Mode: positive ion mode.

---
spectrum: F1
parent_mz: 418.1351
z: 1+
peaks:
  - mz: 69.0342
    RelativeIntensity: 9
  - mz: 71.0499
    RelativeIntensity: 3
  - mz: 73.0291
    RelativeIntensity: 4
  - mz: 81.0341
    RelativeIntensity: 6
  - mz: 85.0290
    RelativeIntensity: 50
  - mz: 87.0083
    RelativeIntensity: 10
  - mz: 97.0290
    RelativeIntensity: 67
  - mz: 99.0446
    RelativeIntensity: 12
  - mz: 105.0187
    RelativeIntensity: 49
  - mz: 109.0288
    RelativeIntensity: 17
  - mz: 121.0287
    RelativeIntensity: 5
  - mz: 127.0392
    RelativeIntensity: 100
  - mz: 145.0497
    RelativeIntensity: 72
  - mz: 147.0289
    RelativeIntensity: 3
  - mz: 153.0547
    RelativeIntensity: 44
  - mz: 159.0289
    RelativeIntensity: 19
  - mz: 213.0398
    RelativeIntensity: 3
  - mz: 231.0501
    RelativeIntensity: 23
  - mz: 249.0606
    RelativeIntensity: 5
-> C17H24NO11+; most likely C17H20O11 as [M+NH4]+. No structure assigned. Likely class: Organooxygen compounds. RT = 10.5 min.
Chance of each structure for C17H20O11 [M+NH4]+: COC(=O)c1ccccc1OC1OC(COC(=O)CC(=O)O)C(O)C(O)C1O (in silico) (0.11) | none of these (0.89)
Peak formulas, by exact mass: 249.0606 C9H13O8+ | 231.0501 C9H11O7+ | 159.0289 C6H7O5+ | 153.0547 C8H9O3+ | 145.0497 C6H9O4+ | 127.0392 C6H7O3+ | 121.0287 C7H5O2+ | 109.0288 C6H5O2+ | 105.0187 C3H5O4+ | 99.0446 C5H7O2+ | 97.0290 C5H5O2+ | 87.0083 C3H3O3+ | 85.0290 C4H5O2+ | 81.0341 C5H5O+ | 73.0291 C3H5O2+ | 69.0342 C4H5O+

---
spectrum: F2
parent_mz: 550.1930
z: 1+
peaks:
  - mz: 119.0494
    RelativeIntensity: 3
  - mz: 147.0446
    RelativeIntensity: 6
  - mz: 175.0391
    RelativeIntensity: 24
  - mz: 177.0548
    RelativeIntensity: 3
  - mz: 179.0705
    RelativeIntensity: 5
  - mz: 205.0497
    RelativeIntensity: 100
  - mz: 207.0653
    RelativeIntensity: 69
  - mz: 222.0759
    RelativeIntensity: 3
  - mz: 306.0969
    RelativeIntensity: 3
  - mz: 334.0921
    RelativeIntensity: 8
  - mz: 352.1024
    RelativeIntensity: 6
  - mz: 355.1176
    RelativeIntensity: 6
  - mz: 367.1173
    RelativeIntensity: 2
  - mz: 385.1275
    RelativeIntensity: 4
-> Composition C26H32NO12+; not identified further. RT = 10.7 min.
Peak formulas, by exact mass: 385.1275 C21H21O7+ | 355.1176 C20H19O6+ | 352.1024 C16H18NO8+ | 334.0921 C16H16NO7+ | 207.0653 C11H11O4+ | 205.0497 C11H9O4+ | 179.0705 C10H11O3+ | 175.0391 C10H7O3+ | 147.0446 C9H7O2+

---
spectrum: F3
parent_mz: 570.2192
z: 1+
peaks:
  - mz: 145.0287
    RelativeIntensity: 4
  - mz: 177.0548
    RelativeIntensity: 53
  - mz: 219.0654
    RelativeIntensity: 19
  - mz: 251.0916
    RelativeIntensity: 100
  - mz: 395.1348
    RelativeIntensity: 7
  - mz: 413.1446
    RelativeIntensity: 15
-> C26H36NO13+; most likely C26H32O13 as [M+NH4]+. No structure assigned. RT = 10.7 min.
Peak formulas, by exact mass: 413.1446 C19H25O10+ | 395.1348 C19H23O9+ | 251.0916 C13H15O5+ | 219.0654 C12H11O4+ | 177.0548 C10H9O3+

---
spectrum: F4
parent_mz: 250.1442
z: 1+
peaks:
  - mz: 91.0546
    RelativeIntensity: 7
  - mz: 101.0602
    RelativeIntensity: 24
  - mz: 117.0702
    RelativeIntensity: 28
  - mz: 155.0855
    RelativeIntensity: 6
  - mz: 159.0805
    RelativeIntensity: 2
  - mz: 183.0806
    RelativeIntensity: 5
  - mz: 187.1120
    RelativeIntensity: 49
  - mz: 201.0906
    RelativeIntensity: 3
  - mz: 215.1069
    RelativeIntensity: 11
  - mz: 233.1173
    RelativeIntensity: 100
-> Composition C14H20NO3+; not identified further. Likely class: Kavalactones. RT = 10.9 min.
Peak formulas, by exact mass: 233.1173 C14H17O3+ | 215.1069 C14H15O2+ | 187.1120 C13H15O+ | 183.0806 C13H11O+ | 155.0855 C12H11+ | 117.0702 C9H9+ | 101.0602 C5H9O2+ | 91.0546 C7H7+

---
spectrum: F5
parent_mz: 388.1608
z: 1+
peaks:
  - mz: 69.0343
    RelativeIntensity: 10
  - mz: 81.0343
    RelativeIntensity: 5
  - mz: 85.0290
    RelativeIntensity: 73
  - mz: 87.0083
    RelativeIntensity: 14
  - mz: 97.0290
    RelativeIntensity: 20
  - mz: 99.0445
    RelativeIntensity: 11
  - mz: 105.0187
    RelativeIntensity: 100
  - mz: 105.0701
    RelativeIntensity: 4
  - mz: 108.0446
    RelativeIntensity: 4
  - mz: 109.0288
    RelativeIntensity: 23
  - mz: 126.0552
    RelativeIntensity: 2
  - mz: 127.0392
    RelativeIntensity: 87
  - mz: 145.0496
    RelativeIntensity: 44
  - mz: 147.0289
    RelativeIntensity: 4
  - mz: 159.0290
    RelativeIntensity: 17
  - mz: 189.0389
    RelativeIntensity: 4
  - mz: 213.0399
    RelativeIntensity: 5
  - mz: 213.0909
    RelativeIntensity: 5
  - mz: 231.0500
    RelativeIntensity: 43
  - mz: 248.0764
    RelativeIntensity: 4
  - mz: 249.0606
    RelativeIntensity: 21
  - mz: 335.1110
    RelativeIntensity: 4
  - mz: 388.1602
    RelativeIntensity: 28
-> C17H26NO9+; most likely C17H22O9 as [M+NH4]+. No structure assigned. Likely class: Organooxygen compounds. RT = 10.9 min.
Chance of each structure for C17H22O9 [M+NH4]+: O=C(O)CC(=O)OCC1OC(OCCc2ccccc2)C(O)C(O)C1O (in silico) (0.15) | none of these (0.85)
Peak formulas, by exact mass: 388.1602 precursor | 249.0606 C9H13O8+ | 231.0500 C9H11O7+ | 213.0909 C14H13O2+ | 213.0399 C9H9O6+ | 189.0389 C7H9O6+ | 159.0290 C6H7O5+ | 145.0496 C6H9O4+ | 127.0392 C6H7O3+ | 109.0288 C6H5O2+ | 105.0701 C8H9+ | 105.0187 C3H5O4+ | 99.0445 C5H7O2+ | 97.0290 C5H5O2+ | 87.0083 C3H3O3+ | 85.0290 C4H5O2+ | 81.0343 C5H5O+ | 69.0343 C4H5O+

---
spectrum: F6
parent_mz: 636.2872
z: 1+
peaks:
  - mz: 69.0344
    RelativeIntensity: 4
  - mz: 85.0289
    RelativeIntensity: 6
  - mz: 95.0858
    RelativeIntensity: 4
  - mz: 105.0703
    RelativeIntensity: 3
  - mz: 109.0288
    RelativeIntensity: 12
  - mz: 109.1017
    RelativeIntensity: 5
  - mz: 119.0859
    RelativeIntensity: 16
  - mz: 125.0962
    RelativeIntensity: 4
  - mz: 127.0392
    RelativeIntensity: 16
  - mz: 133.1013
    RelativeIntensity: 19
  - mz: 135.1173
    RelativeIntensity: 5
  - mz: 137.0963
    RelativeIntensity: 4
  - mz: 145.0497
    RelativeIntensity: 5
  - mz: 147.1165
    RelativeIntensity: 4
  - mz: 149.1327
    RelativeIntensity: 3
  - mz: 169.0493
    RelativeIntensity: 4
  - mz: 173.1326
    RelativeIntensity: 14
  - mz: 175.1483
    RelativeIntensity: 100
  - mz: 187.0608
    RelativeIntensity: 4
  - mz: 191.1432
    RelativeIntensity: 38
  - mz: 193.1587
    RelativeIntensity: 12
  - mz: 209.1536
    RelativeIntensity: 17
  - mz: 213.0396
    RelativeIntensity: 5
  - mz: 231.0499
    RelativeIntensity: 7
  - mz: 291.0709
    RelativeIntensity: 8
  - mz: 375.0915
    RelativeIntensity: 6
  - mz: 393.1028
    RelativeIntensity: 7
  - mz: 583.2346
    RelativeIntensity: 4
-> C28H46NO15+; most likely C28H42O15 as [M+NH4]+. No structure assigned. RT = 11.0 min.
Peak formulas, by exact mass: 393.1028 C15H21O12+ | 291.0709 C11H15O9+ | 231.0499 C9H11O7+ | 213.0396 C9H9O6+ | 209.1536 C13H21O2+ | 193.1587 C13H21O+ | 191.1432 C13H19O+ | 187.0608 C8H11O5+ | 175.1483 C13H19+ | 173.1326 C13H17+ | 145.0497 C6H9O4+ | 137.0963 C9H13O+ | 135.1173 C10H15+ | 133.1013 C10H13+ | 127.0392 C6H7O3+ | 119.0859 C9H11+ | 109.1017 C8H13+ | 109.0288 C6H5O2+ | 85.0289 C4H5O2+

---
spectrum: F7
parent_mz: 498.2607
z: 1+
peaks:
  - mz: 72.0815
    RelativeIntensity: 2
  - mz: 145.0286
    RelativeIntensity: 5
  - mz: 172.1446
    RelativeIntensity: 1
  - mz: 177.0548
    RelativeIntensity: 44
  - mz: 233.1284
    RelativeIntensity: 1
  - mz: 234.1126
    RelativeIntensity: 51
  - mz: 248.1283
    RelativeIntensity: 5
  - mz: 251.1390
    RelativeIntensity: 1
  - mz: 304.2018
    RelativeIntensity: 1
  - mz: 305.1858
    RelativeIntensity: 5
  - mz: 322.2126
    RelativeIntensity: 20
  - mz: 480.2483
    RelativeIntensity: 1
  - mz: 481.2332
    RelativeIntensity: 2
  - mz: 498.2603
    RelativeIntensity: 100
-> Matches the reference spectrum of Di-feruloyl-spermidine. Formula C27H35N3O6, ion [M+H]+, structure c1(OC)cc(C=CC(=O)NCCCNCCCCNC(=O)C=Cc2ccc(O)c(OC)c2)ccc1O. Class: Phenols. RT = 11.1 min.
Peak formulas, by exact mass: 498.2603 precursor | 322.2126 C17H28N3O3+ | 305.1858 C17H25N2O3+ | 234.1126 C13H16NO3+ (piece *CCCNC(=O)C=Cc1ccc(O)c(OC)c1) | 177.0548 C10H9O3+ feruloyl acylium | 145.0286 C9H5O2+

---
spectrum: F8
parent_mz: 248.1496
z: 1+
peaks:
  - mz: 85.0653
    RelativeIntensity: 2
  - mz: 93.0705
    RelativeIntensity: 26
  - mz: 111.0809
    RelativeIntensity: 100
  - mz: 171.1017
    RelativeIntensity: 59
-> C11H22NO5+; most likely C11H18O5 as [M+NH4]+. No structure assigned. Likely class: Carboxylic acids and derivatives. RT = 11.3 min.
Chance of each structure for C11H18O5 [M+NH4]+: [(2S,3R,6S)-3-acetyloxy-6-methyloxan-2-yl]methyl acetate, CC(=O)OCC1OC(C)CCC1OC(C)=O (0.06) | CC(=O)OC1CC(C)OC(C)C1OC(C)=O (in silico) (0.03) | [(2S,4R)-4-acetyloxy-6-methyloxan-2-yl]methyl acetate, CC(=O)OCC1CC(OC(C)=O)CC(C)O1 (0.03) | none of these (0.88)
Peak formulas, by exact mass: 171.1017 C9H15O3+ | 111.0809 C7H11O+ | 93.0705 C7H9+

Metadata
Species: Piper auritum
Mass spectrometer: Q Exactive
Material: stem
Project: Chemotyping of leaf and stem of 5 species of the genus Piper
Tags: piper
